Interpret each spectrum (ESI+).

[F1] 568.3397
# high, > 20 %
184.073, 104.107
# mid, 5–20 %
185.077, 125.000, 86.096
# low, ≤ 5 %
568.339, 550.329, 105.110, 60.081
[M+H]+ of LPC 22:6, C30H50NO7P (rule-based lipid annotation). The chain is known only by its carbons and double bonds. Eluted at 305 s.
Peak formulas, by exact mass: 568.339 C30H51NO7P+ precursor; 184.073 C5H15NO4P+; 125.000 C2H6O4P+; 104.107 C5H14NO+; 86.096 C5H12N+; 60.081 C3H10N+

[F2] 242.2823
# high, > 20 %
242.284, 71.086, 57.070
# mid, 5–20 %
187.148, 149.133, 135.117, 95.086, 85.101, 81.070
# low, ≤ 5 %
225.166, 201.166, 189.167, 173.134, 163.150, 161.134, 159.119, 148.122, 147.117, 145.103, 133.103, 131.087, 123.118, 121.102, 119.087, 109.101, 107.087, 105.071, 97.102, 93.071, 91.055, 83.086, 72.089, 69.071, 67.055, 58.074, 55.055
Ion formula C16H36N+; adduct and structure open. Likely class: Organonitrogen compounds. Confidence 1.00. Eluted at 304 s.
Peak formulas, by exact mass: 242.284 C16H36N+ precursor; 85.101 C6H13+; 71.086 C5H11+; 57.070 C4H9+

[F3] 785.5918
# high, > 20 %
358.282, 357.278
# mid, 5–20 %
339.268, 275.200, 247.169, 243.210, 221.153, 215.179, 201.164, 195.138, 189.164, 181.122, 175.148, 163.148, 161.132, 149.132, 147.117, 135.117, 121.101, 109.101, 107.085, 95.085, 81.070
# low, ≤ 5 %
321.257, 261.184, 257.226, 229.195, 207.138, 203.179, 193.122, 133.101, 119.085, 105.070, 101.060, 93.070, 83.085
Ion formula C48H81O8+; adduct and structure open. Likely class: Steroids and steroid derivatives. Confidence 1.00. Eluted at 298 s.
Peak formulas, by exact mass: 357.278 C24H37O2+; 339.268 C24H35O+; 321.257 C24H33+; 275.200 C18H27O2+; 247.169 C16H23O2+; 243.210 C18H27+; 229.195 C17H25+; 221.153 C14H21O2+; 215.179 C16H23+; 201.164 C15H21+; 195.138 C12H19O2+; 189.164 C14H21+; 181.122 C11H17O2+; 175.148 C13H19+; 163.148 C12H19+; 161.132 C12H17+; 149.132 C11H17+; 147.117 C11H15+; 135.117 C10H15+; 133.101 C10H13+; 121.101 C9H13+; 109.101 C8H13+; 107.085 C8H11+; 95.085 C7H11+; 81.070 C6H9+
Ranked candidates for C24H40O4 [2M+H]+: Hyodeoxycholic acid, CC(CCC(=O)O)C1CCC2C3CC(O)C4CC(O)CCC4(C)C3CCC12C 0.30; ChenoDeoxyCholic acid, CC(CCC(=O)O)C1CCC2C3C(O)CC4CC(O)CCC4(C)C3CCC12C 0.12; CC(CCC(=O)O)C1CCC2C3CCC4CC(O)CCC4(C)C3C(O)CC12C 0.04; none of these 0.54

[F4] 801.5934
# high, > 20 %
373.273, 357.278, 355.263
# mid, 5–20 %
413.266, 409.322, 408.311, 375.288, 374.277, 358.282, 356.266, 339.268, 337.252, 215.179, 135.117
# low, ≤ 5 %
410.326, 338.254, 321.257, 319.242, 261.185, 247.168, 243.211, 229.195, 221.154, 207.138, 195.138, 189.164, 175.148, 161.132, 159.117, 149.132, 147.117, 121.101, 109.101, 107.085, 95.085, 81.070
No confident match or formula. Eluted at 303 s.

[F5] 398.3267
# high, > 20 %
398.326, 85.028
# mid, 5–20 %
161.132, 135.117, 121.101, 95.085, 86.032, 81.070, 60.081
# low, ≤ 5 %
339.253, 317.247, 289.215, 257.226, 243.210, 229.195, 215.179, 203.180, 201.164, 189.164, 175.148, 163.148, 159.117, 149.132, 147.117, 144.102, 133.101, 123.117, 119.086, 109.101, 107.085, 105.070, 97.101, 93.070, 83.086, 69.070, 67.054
Lipid: CAR 16:1 (C23H43NO4, [M+H]+). Eluted at 307 s.
Peak formulas, by exact mass: 398.326 C23H44NO4+ precursor; 215.179 C16H23+; 161.132 C12H17+; 149.132 C11H17+; 147.117 C11H15+; 135.117 C10H15+; 121.101 C9H13+; 109.101 C8H13+; 107.085 C8H11+; 95.085 C7H11+; 85.028 C4H5O2+; 81.070 C6H9+; 60.081 C3H10N+

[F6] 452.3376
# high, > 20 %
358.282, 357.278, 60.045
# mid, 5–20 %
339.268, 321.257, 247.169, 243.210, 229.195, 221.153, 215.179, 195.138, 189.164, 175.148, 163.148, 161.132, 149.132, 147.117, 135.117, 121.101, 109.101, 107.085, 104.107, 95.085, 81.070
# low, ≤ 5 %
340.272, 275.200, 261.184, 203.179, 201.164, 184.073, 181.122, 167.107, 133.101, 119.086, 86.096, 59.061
Ion formula C26H46NO5+; adduct and structure open. Likely class: Steroids and steroid derivatives. Confidence 0.99. Eluted at 300 s.
Peak formulas, by exact mass: 357.278 C24H37O2+ (loss of C2H9NO3); 339.268 C24H35O+; 321.257 C24H33+; 275.200 C18H27O2+; 261.184 C17H25O2+; 247.169 C16H23O2+; 243.210 C18H27+; 229.195 C17H25+; 221.153 C14H21O2+; 215.179 C16H23+; 201.164 C15H21+; 195.138 C12H19O2+; 189.164 C14H21+; 175.148 C13H19+; 163.148 C12H19+; 161.132 C12H17+; 149.132 C11H17+; 147.117 C11H15+; 135.117 C10H15+; 133.101 C10H13+; 121.101 C9H13+; 109.101 C8H13+; 107.085 C8H11+; 95.085 C7H11+; 81.070 C6H9+

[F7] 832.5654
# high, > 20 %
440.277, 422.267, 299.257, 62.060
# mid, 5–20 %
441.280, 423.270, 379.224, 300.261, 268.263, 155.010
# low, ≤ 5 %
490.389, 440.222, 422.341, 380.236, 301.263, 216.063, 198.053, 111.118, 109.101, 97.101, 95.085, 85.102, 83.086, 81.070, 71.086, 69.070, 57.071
Unassigned. Eluted at 301 s.

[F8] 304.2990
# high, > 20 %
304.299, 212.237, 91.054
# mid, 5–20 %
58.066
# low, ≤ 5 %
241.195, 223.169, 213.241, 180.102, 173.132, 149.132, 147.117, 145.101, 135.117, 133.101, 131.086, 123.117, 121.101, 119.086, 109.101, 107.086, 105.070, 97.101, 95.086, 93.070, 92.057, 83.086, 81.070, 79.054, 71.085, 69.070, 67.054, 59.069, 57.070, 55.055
Benzododecinium, CCCCCCCCCCCC[N+](C)(C)Cc1ccccc1 or a close isomer (C21H38N, [M]+). Likely class: Benzene and substituted derivatives. Confidence 0.94. Eluted at 306 s.
Peak formulas, by exact mass: 304.299 C21H38N+ precursor; 212.237 C14H30N+ (loss of C7H8); 91.054 C7H7+; 58.066 C3H8N+
Ranked candidates for C21H38N [M]+: Benzododecinium, CCCCCCCCCCCC[N+](C)(C)Cc1ccccc1 0.94; none of these 0.06

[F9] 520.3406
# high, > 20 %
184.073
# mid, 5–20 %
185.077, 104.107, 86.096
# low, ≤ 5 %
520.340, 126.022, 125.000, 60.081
lysophosphatidylcholine; LPC 18:2; C26H50NO7P; [M+H]+. Eluted at 304 s.
Peak formulas, by exact mass: 520.340 C26H51NO7P+ precursor; 184.073 C5H15NO4P+; 125.000 C2H6O4P+; 104.107 C5H14NO+; 86.096 C5H12N+

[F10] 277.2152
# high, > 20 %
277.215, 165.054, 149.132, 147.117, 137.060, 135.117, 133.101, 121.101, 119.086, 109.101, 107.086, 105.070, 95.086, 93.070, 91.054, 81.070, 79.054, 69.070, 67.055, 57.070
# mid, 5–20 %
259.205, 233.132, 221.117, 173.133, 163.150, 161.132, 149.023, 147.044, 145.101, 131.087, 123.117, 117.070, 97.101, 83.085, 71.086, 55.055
Ion formula C18H29O2+; adduct and structure open. Likely class: Fatty Acyls. Confidence 1.00. Eluted at 305 s.
Peak formulas, by exact mass: 277.215 C18H29O2+ precursor; 259.205 C18H27O+ (loss of H2O); 173.133 C13H17+; 161.132 C12H17+; 149.132 C11H17+; 147.117 C11H15+; 145.101 C11H13+; 137.060 C8H9O2+; 135.117 C10H15+; 133.101 C10H13+; 123.117 C9H15+; 121.101 C9H13+; 119.086 C9H11+; 117.070 C9H9+; 109.101 C8H13+; 107.086 C8H11+; 105.070 C8H9+; 97.101 C7H13+; 95.086 C7H11+; 93.070 C7H9+; 91.054 C7H7+; 83.085 C6H11+; 81.070 C6H9+; 79.054 C6H7+; 71.086 C5H11+; 69.070 C5H9+; 67.055 C5H7+; 57.070 C4H9+; 55.055 C4H7+

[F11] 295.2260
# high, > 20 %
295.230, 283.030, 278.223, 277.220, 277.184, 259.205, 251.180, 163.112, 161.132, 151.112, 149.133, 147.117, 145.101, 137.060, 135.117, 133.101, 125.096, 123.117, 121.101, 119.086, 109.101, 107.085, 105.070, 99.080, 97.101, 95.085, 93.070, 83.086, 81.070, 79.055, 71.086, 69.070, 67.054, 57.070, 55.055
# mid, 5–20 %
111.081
Ion formula C18H31O3+; adduct and structure open. Confidence 1.00. Eluted at 303 s.
Peak formulas, by exact mass: 295.230 C18H31O3+ precursor; 259.205 C18H27O+ (loss of 2 H2O); 163.112 C11H15O+; 161.132 C12H17+; 151.112 C10H15O+; 149.133 C11H17+; 147.117 C11H15+; 145.101 C11H13+; 137.060 C8H9O2+; 135.117 C10H15+; 133.101 C10H13+; 125.096 C8H13O+; 123.117 C9H15+; 121.101 C9H13+; 119.086 C9H11+; 111.081 C7H11O+; 109.101 C8H13+; 107.085 C8H11+; 105.070 C8H9+; 99.080 C6H11O+; 97.101 C7H13+; 95.085 C7H11+; 93.070 C7H9+; 83.086 C6H11+; 81.070 C6H9+; 79.055 C6H7+; 71.086 C5H11+; 69.070 C5H9+; 67.054 C5H7+; 57.070 C4H9+; 55.055 C4H7+

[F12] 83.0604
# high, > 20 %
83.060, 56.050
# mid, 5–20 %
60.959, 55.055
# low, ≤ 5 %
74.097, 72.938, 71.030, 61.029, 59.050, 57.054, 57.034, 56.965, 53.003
C4H7N2+; most likely C4H6N2 as [M+H]+. No structure assigned. Confidence 0.95. Eluted at 308 s.
Peak formulas, by exact mass: 83.060 C4H7N2+ precursor; 56.050 C3H6N+ (loss of HCN)
Ranked candidates for C4H6N2 [M+H]+: Fomepizole, Cc1cn[nH]c1 0.48; 4-methylimidazole, Cc1cnc[nH]1 0.06; none of these 0.46

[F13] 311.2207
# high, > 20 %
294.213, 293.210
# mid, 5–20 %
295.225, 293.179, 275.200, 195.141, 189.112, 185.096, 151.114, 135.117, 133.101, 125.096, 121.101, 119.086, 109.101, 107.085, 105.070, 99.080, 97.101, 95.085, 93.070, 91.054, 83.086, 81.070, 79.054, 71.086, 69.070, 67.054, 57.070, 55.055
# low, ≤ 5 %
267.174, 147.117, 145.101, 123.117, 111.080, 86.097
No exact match. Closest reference: FA 18:1;O2 ([M+H-H2O]+ 297.2424), shifted by +13.9793 (+O -H2). Ion formula C18H31O4+. The link is tentative. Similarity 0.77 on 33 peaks. Eluted at 305 s.
Peak formulas, by exact mass: 293.210 C18H29O3+ (loss of H2O); 275.200 C18H27O2+ (loss of 2 H2O); 147.117 C11H15+; 145.101 C11H13+; 135.117 C10H15+; 133.101 C10H13+; 123.117 C9H15+; 121.101 C9H13+; 119.086 C9H11+; 111.080 C7H11O+; 109.101 C8H13+; 107.085 C8H11+; 105.070 C8H9+; 99.080 C6H11O+; 97.101 C7H13+; 95.085 C7H11+; 93.070 C7H9+; 91.054 C7H7+; 83.086 C6H11+; 81.070 C6H9+; 79.054 C6H7+; 71.086 C5H11+; 69.070 C5H9+; 67.054 C5H7+; 57.070 C4H9+; 55.055 C4H7+

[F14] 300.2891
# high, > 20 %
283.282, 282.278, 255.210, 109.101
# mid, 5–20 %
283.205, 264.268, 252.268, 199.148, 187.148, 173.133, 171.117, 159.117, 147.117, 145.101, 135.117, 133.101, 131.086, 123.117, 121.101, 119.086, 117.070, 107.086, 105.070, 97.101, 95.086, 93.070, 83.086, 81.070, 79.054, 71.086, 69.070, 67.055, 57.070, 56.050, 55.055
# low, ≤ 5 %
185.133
C18H38NO2+; most likely C18H37NO2 as [M+H]+. No structure assigned. Confidence 0.99. Eluted at 299 s.
Peak formulas, by exact mass: 282.278 C18H36NO+ (loss of H2O); 264.268 C18H34N+ (loss of 2 H2O); 252.268 C17H34N+ (loss of CH4O2); 147.117 C11H15+; 135.117 C10H15+; 133.101 C10H13+; 123.117 C9H15+; 121.101 C9H13+; 119.086 C9H11+; 109.101 C8H13+; 107.086 C8H11+; 105.070 C8H9+; 97.101 C7H13+; 95.086 C7H11+; 93.070 C7H9+; 83.086 C6H11+; 81.070 C6H9+; 79.054 C6H7+; 71.086 C5H11+; 69.070 C5H9+; 67.055 C5H7+; 57.070 C4H9+; 56.050 C3H6N+; 55.055 C4H7+

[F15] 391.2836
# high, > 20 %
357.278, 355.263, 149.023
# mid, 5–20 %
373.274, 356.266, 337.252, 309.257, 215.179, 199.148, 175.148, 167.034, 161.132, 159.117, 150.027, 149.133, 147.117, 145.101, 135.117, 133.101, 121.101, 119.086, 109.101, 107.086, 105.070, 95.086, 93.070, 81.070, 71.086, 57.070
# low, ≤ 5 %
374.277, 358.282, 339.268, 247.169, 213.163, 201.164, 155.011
Ion formula C24H39O4+; adduct and structure open. Likely class: Steroids and steroid derivatives. Confidence 0.96. Eluted at 300 s.
Peak formulas, by exact mass: 373.274 C24H37O3+ (loss of H2O); 355.263 C24H35O2+ (loss of 2 H2O); 337.252 C24H33O+ (loss of 3 H2O); 309.257 C23H33+ (loss of CH6O4); 247.169 C16H23O2+; 215.179 C16H23+; 213.163 C16H21+; 201.164 C15H21+; 199.148 C15H19+; 175.148 C13H19+; 167.034 C8H7O4+; 161.132 C12H17+; 159.117 C12H15+; 149.133 C11H17+; 149.023 C8H5O3+; 147.117 C11H15+; 145.101 C11H13+; 135.117 C10H15+; 133.101 C10H13+; 121.101 C9H13+; 119.086 C9H11+; 109.101 C8H13+; 107.086 C8H11+; 105.070 C8H9+; 95.086 C7H11+; 93.070 C7H9+; 81.070 C6H9+; 71.086 C5H11+; 57.070 C4H9+

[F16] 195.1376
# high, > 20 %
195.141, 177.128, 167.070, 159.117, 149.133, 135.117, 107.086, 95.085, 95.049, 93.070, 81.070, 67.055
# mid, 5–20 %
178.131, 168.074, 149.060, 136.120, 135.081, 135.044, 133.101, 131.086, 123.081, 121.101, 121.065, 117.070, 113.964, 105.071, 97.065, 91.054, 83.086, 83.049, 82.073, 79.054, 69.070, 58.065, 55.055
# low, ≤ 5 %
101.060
Ion formula C12H19O2+; adduct and structure open. Confidence 1.00. Eluted at 299 s.
Peak formulas, by exact mass: 177.128 C12H17O+ (loss of H2O); 159.117 C12H15+ (loss of 2 H2O); 149.133 C11H17+ (loss of CH2O2); 135.117 C10H15+ (loss of C2H4O2); 135.081 C9H11O+ (loss of C3H8O); 133.101 C10H13+ (loss of C2H6O2); 131.086 C10H11+ (loss of C2H8O2); 123.081 C8H11O+ (loss of C4H8O); 121.101 C9H13+ (loss of C3H6O2); 121.065 C8H9O+ (loss of C4H10O); 117.070 C9H9+ (loss of C3H10O2); 107.086 C8H11+ (loss of C4H8O2); 105.071 C8H9+ (loss of C4H10O2); 101.060 C5H9O2+ (loss of C7H10); 97.065 C6H9O+ (loss of C6H10O); 95.085 C7H11+; 95.049 C6H7O+; 93.070 C7H9+; 91.054 C7H7+; 83.086 C6H11+; 83.049 C5H7O+; 81.070 C6H9+; 79.054 C6H7+; 69.070 C5H9+; 67.055 C5H7+; 55.055 C4H7+

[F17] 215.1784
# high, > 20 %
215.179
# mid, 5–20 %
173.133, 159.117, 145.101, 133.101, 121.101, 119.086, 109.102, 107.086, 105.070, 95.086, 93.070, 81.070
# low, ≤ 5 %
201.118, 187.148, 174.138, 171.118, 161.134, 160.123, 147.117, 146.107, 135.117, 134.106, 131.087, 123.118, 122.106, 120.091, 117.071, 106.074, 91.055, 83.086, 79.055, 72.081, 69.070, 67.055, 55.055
Ion formula C16H23+; adduct and structure open. Confidence 1.00. Eluted at 302 s.
Peak formulas, by exact mass: 215.179 C16H23+ precursor; 187.148 C14H19+ (loss of C2H4); 173.133 C13H17+ (loss of C3H6); 159.117 C12H15+ (loss of C4H8); 147.117 C11H15+ (loss of C5H8); 145.101 C11H13+ (loss of C5H10); 135.117 C10H15+ (loss of C6H8); 133.101 C10H13+ (loss of C6H10); 121.101 C9H13+ (loss of C7H10); 119.086 C9H11+ (loss of C7H12); 117.071 C9H9+ (loss of C7H14); 109.102 C8H13+; 107.086 C8H11+; 105.070 C8H9+; 95.086 C7H11+; 93.070 C7H9+; 91.055 C7H7+; 83.086 C6H11+; 81.070 C6H9+; 79.055 C6H7+; 69.070 C5H9+; 67.055 C5H7+; 55.055 C4H7+

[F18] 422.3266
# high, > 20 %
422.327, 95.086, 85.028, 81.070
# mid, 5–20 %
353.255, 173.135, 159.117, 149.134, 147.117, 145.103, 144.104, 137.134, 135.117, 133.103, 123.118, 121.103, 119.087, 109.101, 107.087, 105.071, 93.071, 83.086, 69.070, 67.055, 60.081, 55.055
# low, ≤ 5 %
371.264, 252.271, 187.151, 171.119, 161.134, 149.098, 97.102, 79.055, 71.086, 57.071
Ion formula C25H44NO4+; adduct and structure open. Likely class: Fatty Acyls. Confidence 1.00. Eluted at 306 s.
Peak formulas, by exact mass: 422.327 C25H44NO4+ precursor; 159.117 C12H15+; 147.117 C11H15+; 135.117 C10H15+; 109.101 C8H13+; 107.087 C8H11+; 105.071 C8H9+; 97.102 C7H13+; 95.086 C7H11+; 93.071 C7H9+; 85.028 C4H5O2+; 83.086 C6H11+; 81.070 C6H9+; 79.055 C6H7+; 71.086 C5H11+; 69.070 C5H9+; 67.055 C5H7+; 60.081 C3H10N+; 57.071 C4H9+; 55.055 C4H7+

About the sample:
Source: Mus musculus
MS platform: Q-Exactive
Preparation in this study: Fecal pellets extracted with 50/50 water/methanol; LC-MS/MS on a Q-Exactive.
Material: feces
Cage: 1
Dose: 8 weeks
Medium: high-fat diet
Time: collection 12
Genotype: LDLR knockout
Treatment: intermittent hypoxia (IHH)
Setting: In chamber
Extract: 50/50 water/methanol
Latitude and longitude as deposited: 32.84 N, 117.26 W
Data set: Mouse Fecal Metabolites
